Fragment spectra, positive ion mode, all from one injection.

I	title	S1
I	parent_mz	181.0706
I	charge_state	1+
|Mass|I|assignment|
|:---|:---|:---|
|81.0337|999|C5H5O+|
|109.0285|714|C6H5O2+ (H8O4 lost)|
|69.0336|198|C4H5O+|
|85.0285|189|C4H5O2+ (C2H8O4 lost)|
|53.0391|61|C4H5+|
|80.0152|50||
|77.0005|45||
The ion is C6H13O6+. Likely class: Organooxygen compounds. Retention 77 s.

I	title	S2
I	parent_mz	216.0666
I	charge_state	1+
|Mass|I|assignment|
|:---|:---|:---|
|152.0685|999|C6H11NNaO2+ (CH4OS lost)|
|216.0680|890|C7H15NNaO3S+ precursor|
|86.0965|233|C5H12N+|
|124.0370|118|C4H7NNaO2+ (C3H8OS lost)|
|191.8521|51||
Likely formula C7H15NO3S ([M+Na]+, ion C7H15NNaO3S+). Likely class: Carboxylic acids and derivatives. This ion alone may not settle the call. Retention 87 s.

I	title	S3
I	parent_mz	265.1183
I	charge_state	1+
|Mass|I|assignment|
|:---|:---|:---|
|220.0606|999|C11H10NO4+ (C2H7N lost)|
|174.0550|195|C10H8NO2+ (C3H9NO2 lost)|
|202.0498|158|C11H8NO3+ (C2H9NO lost)|
|265.1187|111|C13H17N2O4+ precursor|
|146.0605|104|C9H8NO+|
|112.0757|104|C6H10NO+|
|164.0342|66|C8H6NO3+|
|192.0651|65|C10H10NO3+ (C3H7NO lost)|
|118.0653|60|C8H8N+|
|131.0495|47|C9H7O+|
|136.0393|47|C7H6NO2+|
|176.0342|39||
Likely formula C13H16N2O4 ([M+H]+, ion C13H17N2O4+). Likely class: Benzene and substituted derivatives. Retention 346 s.

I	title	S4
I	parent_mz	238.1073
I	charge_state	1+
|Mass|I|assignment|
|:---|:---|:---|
|238.1076|999|C12H16NO4+ precursor|
|147.0445|155|C9H7O2+ (C3H9NO2 lost)|
|175.0399|114|C10H7O3+ (C2H9NO lost)|
|193.0498|65|C10H9O4+ (C2H7N lost)|
|72.0445|62|C3H6NO+|
|139.0383|53|C7H7O3+ (C5H9NO lost)|
|165.0556|38|C9H9O3+ (C3H7NO lost)|
|119.0490|33|C8H7O+|
|167.0700|30|C9H11O3+ (C3H5NO lost)|
|151.0400|21|C8H7O3+ (C4H9NO lost)|
|164.1803|16||
|102.9509|15||
|127.9628|15||
|221.1282|15||
The ion is C12H16NO4+. Retention 466 s.

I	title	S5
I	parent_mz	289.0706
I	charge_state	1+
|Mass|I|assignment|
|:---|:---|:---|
|123.0442|999|C7H7O2+|
|289.0711|340|C15H13O6+ precursor|
|163.0390|205|C9H7O3+|
|139.0390|183|C7H7O3+|
|151.0390|98|C8H7O3+|
|95.0491|67|C6H7O+|
|135.0440|62|C8H7O2+|
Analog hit: 3`,4,4`,5,7-Pentahydroxyflavan | Oc1cc(O)c2c(c1)OC(c1ccc(O)c(O)c1)CC2O | [M+H]+ | delta -2.0157 | -H2. Formula C15H12O6, [M+H]+. The scaffold is a hypothesis. Retention 475 s.

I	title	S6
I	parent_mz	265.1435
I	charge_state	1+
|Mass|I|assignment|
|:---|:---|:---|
|265.1436|999|C15H21O4+ precursor|
|247.1329|528|C15H19O3+ (H2O lost)|
|203.1071|313|C13H15O2+ (C2H6O2 lost)|
|135.0805|258|C9H11O+|
|119.0858|256|C9H11+|
|175.0756|240|C11H11O2+ (C4H10O2 lost)|
|105.0699|150|C8H9+|
|217.1228|133|C14H17O2+ (CH4O2 lost)|
|175.1122|129|C12H15O+ (C3H6O3 lost)|
|131.0861|128|C10H11+|
|93.0699|119|C7H9+|
|201.1279|116|C14H17O+ (CH2O2 + H2O lost)|
|165.0908|101|C10H13O2+|
|187.1118|101|C13H15O+ (C2H6O3 lost)|
|109.0651|100|C7H9O+|
|158.0731|97|C11H10O+•|
|91.0543|97|C7H7+|
|161.0970|90|C11H13O+|
The ion is C15H21O4+. Retention 510 s.

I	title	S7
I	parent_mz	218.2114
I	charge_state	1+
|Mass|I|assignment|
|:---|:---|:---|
|218.2116|999|C12H28NO2+ precursor|
|88.0760|103|C4H10NO+|
|70.0654|102|C4H8N+|
|57.0704|55|C4H9+|
|106.0864|40|C4H12NO2+|
|71.0856|30|C5H11+|
|200.2015|26|C12H26NO+ (H2O lost)|
|102.0914|24|C5H12NO+|
|53.9845|6||
The ion is C12H28NO2+. Likely class: Organonitrogen compounds. Retention 868 s.

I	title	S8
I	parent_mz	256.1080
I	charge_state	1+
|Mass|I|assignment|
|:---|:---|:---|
|256.1082|999|C14H14N3O2+ precursor|
|157.0763|242|C10H9N2+ (C4H5NO2 lost)|
|185.0715|117|C11H9N2O+ (C3H5NO lost)|
|130.0653|107|C9H8N+|
|183.0916|74|C12H11N2+ (C2H3NO2 lost)|
|158.0837|45|C10H10N2+•|
|185.1078|34|C12H13N2+ (C2HNO2 lost)|
|168.0686|15||
|169.0760|13|C11H9N2+ (C3H5NO2 lost)|
|228.1136|13|C13H14N3O+ (CO lost)|
|155.0601|13|C10H7N2+|
|156.0815|12|C11H10N+|
|168.0814|12|C12H10N+ (C2H4N2O2 lost)|
|195.0915|12|C13H11N2+ (CH3NO2 lost)|
|117.0579|11||
|238.0973|11|C14H12N3O+ (H2O lost)|
|211.0876|8||
|123.8846|8||
The ion is C14H14N3O2+. Retention 980 s.

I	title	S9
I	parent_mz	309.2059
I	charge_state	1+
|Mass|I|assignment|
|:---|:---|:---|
|131.0858|999|C10H11+|
|161.0963|843|C11H13O+|
|291.1958|728|C18H27O3+ (H2O lost)|
|119.0859|404|C9H11+|
|105.0702|344|C8H9+|
|273.1859|338|C18H25O2+ (2 H2O lost)|
|91.0544|289|C7H7+|
|143.0860|181|C11H11+|
|81.0699|169|C6H9+|
|79.0544|159|C6H7+|
|189.1123|153|C9H17O4+|
|67.0546|97|C5H7+|
|55.0546|93|C4H7+|
|93.0698|63|C7H9+|
|55.0183|60|C3H3O+|
|57.0339|56|C3H5O+|
|221.1331|48|C17H17+ (CH12O4 lost)|
|133.1008|46|C10H13+|
The ion is C18H29O4+. Retention 1008 s.

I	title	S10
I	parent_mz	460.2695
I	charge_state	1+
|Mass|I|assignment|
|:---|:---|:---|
|119.0858|999|C9H11+|
|415.2120|448|C24H31O6+ (C2H7N lost)|
|107.0858|255|C8H11+|
|135.0806|180|C9H11O+|
|460.2693|170|C26H38NO6+ precursor|
|281.1385|81|C15H21O5+|
|91.0545|74|C7H7+|
|69.0337|59|C4H5O+|
|85.0290|32||
The ion is best explained as C26H38NO6+. Retention 1031 s.

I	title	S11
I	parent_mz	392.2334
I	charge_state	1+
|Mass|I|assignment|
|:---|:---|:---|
|324.1708|999|C19H22N3O2+ (C5H8 lost)|
|392.2340|369|C24H30N3O2+ precursor|
|336.1702|316|C20H22N3O2+ (C4H8 lost)|
|268.1081|238|C15H14N3O2+|
|256.1079|209|C14H14N3O2+|
|69.0702|201|C5H9+|
|157.0757|106|C10H9N2+|
|323.1629|101|C19H21N3O2+•|
|197.0716|51|C12H9N2O+|
|156.0684|45||
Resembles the [M+H]+ spectrum of neoechinulin A (C=CC(C)(C)c1[nH]c2ccccc2c1C=C1NC(=O)C(C)NC1=O, m/z 324.1707); the precursor differs by +C5H8. Ion C24H30N3O2+, neutral C24H29N3O2. Treat the relationship as a lead only. Retention 1043 s.

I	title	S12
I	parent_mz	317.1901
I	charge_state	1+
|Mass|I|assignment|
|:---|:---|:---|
|317.1904|999|C23H25O+ precursor|
|258.1414|117|C20H18+•|
|243.1176|116|C19H15+ (C4H10O lost)|
|244.1244|108|C19H16+•|
|257.1321|92|C20H17+ (C3H8O lost)|
|273.1637|90|C21H21+ (C2H4O lost)|
|259.1483|77|C20H19+ (C3H6O lost)|
|245.1330|50|C19H17+ (C4H8O lost)|
|229.1021|23|C18H13+ (C5H12O lost)|
|272.1559|23|C21H20+•|
|299.1831|20||
|271.1476|16|C21H19+ (C2H6O lost)|
|262.3305|15||
|203.2413|14||
|148.0914|13||
|183.9677|13||
|63.0805|12||
The ion is C23H25O+. Retention 1051 s.

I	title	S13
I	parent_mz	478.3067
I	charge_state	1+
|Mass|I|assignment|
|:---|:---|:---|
|422.2444|999|C25H32N3O3+ (C4H8 lost)|
|478.3065|982|C29H40N3O3+ precursor|
|354.1813|674|C20H24N3O3+|
|406.2482|347||
|350.2483|330|C24H32NO+|
|210.1288|307|C15H16N+|
|69.0702|253|C5H9+|
|214.1228|239|C14H16NO+|
|338.1862|223|C20H24N3O2+|
|282.1865|214|C19H24NO+|
|196.1129|211|C14H14N+|
|227.1298|132||
|460.2951|111||
|392.2308|98||
|195.1048|93||
|410.2389|87||
|249.1518|86||
|280.1674|84||
Likely formula C29H39N3O3 ([M+H]+, ion C29H40N3O3+). Retention 1076 s.

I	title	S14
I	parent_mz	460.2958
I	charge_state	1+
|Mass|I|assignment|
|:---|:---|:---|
|460.2968|999|C29H38N3O2+ precursor|
|392.2339|543|C24H30N3O2+ (C5H8 lost)|
|69.0701|198|C5H9+|
|404.2344|197|C25H30N3O2+ (C4H8 lost)|
|324.1711|191|C19H22N3O2+|
|336.1743|146||
|332.2390|146||
|208.1125|115|C15H14N+|
|196.1123|84|C14H14N+|
|391.2267|48||
|264.1748|36|C19H22N+|
|194.0975|33|C14H12N+|
|320.2365|28||
|182.0960|27|C13H12N+|
|237.1394|27|C16H17N2+|
|236.1426|26||
|268.1075|25||
|418.8913|25||
Likely formula C29H37N3O2 ([M+H]+, ion C29H38N3O2+). Retention 1084 s.
Possible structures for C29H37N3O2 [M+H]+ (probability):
C=CC(C)(C)c1[nH]c2c(C=CC(=C)C)cc(CC=C(C)C)cc2c1CC1N=C(O)C(C)N=C1O (in silico), p=0.07
C=CC(C)(C)c1[nH]c2c(C=CC(=C)C)c(CC=C(C)C)ccc2c1CC1NC(=O)C(C)NC1=O (in silico), p=0.05
C=CC(C)(C)c1[nH]c2ccc(C=CC(=C)C)c(CC=C(C)C)c2c1CC1NC(=O)C(C)NC1=O (in silico), p=0.03
other, p=0.85

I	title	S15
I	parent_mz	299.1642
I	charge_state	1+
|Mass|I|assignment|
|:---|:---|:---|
|299.1646|999|C19H23O3+ precursor|
|81.0700|356|C6H9+|
|79.0545|171|C6H7+|
|243.1020|120|C15H15O3+ (C4H8 lost)|
|215.1068|41|C14H15O2+ (C5H8O lost)|
|205.0554|31||
|69.0701|30|C5H9+|
|219.1023|29|C13H15O3+ (C6H8 lost)|
|278.7570|28||
|55.0547|25|C4H7+|
|70.9892|25||
|60.9745|22||
|53.8988|22||
|50.0716|21||
|55.9915|20||
The ion is C19H23O3+. Retention 1086 s.

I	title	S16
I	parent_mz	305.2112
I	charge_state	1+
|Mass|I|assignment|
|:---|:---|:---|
|249.1488|999|C15H21O3+ (C4H8 lost)|
|305.2112|310|C19H29O3+ precursor|
|161.0596|123|C10H9O2+|
|165.0544|122|C9H9O3+|
|133.0647|78|C9H9O+|
|175.0753|38|C11H11O2+|
[M+H]+ of C19H28O3. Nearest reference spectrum Flavoglaucin, CCCCCCCc1c(O)cc(CC=C(C)C)c(O)c1C=O; the fit is partial, so an isomer is as likely. Alternative with the same formula: CCCC=CCCc1c(O)cc(CCC(C)C)c(O)c1C=O. (Prenol lipids). Retention 1163 s.

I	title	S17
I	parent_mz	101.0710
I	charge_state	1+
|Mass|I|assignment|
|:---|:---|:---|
|59.0608|999|C2H7N2+ (C2H2O lost)|
|60.0448|836|C2H6NO+ (C2H3N lost)|
|101.0712|116|C4H9N2O+ precursor|
The ion is C4H9N2O+. Retention 1305 s.

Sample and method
Species: Camellia sinensis
Instrument: Thermo Q-Exactive Focus
Factory: Hunan Baishaxi Tea Factory Co. Ltd
Time: 2 years storage
Treatment: Fuzhuan brick tea
Material: dark tea leaves
Title: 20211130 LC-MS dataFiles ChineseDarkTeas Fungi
